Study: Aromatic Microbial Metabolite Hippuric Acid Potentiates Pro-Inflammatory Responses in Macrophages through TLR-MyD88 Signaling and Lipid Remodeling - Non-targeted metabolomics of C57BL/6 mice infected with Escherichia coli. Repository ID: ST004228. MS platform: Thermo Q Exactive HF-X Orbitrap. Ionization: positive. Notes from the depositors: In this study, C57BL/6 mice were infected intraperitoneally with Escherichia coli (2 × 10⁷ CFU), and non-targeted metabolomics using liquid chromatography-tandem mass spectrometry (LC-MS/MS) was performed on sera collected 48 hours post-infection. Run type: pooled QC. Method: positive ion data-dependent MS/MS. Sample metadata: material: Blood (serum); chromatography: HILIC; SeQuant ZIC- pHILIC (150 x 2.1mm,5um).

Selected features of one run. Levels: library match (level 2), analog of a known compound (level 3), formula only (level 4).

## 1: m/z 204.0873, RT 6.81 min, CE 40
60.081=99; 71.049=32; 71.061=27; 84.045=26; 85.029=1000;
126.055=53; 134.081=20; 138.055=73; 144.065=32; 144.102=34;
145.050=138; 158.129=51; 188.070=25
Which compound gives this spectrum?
Ion formula C8H14NO5+; adduct and structure open. (p = 0.92).
Peaks:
- 60.081 = C3H10N+
- 85.029 = C4H5O2+
- 126.055 = C6H8NO2+
- 138.055 = C7H8NO2+
- 145.050 = C6H9O4+

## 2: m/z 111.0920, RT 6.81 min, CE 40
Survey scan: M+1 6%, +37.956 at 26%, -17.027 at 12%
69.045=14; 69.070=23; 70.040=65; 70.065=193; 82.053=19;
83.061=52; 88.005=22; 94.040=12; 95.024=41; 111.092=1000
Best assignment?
Ion formula C6H11N2+; adduct and structure open. (p = 0.99).
Peaks:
- 69.045 = C3H5N2+
- 69.070 = C5H9+
- 70.065 = C4H8N+
- 83.061 = C4H7N2+
- 111.092 = C6H11N2+ (precursor)

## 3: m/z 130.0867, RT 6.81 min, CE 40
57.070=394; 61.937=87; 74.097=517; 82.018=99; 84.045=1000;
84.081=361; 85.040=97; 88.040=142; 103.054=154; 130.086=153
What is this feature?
Ion C6H12NO2+, likely [M+H]+ of C6H11NO2; structure open. (p = 0.90).
Candidates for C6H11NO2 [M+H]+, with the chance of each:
- Pipecolic acid, O=C(O)C1CCCCN1, p=20%
- cycloleucine, NC1(C(=O)O)CCCC1, p=4%
- 2-imino-3-methylpentanoic acid, CCC(C)C(=N)C(=O)O, p=4%
- N-(2-methylpropyl)-2-oxoacetamide, CC(C)CNC(=O)C=O, p=3%
- not listed, p=69%
Peaks:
- 57.070 = C4H9+
- 74.097 = C4H12N+
- 84.045 = C4H6NO+
- 84.081 = C5H10N+
- 88.040 = C3H6NO2+
- 130.086 = C6H12NO2+ (precursor)

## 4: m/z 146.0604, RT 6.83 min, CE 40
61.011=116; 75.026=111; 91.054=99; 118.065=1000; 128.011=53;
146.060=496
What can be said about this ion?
Ion formula C9H8NO+; adduct and structure open. May be an in-source fragment. (p = 1.00).
Peaks:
- 91.054 = C7H7+
- 118.065 = C8H8N+
- 146.060 = C9H8NO+ (precursor)

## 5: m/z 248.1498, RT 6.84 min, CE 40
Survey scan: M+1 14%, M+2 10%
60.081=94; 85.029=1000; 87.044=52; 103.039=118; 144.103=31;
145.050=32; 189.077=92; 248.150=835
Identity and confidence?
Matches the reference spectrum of CAR 4:0;O: C11H21NO5, ion [M+H]+.
Peaks:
- 60.081 = C3H10N+
- 85.029 = C4H5O2+
- 103.039 = C4H7O3+
- 144.103 = C7H14NO2+
- 189.077 = C8H13O5+
- 248.150 = C11H22NO5+ (precursor)
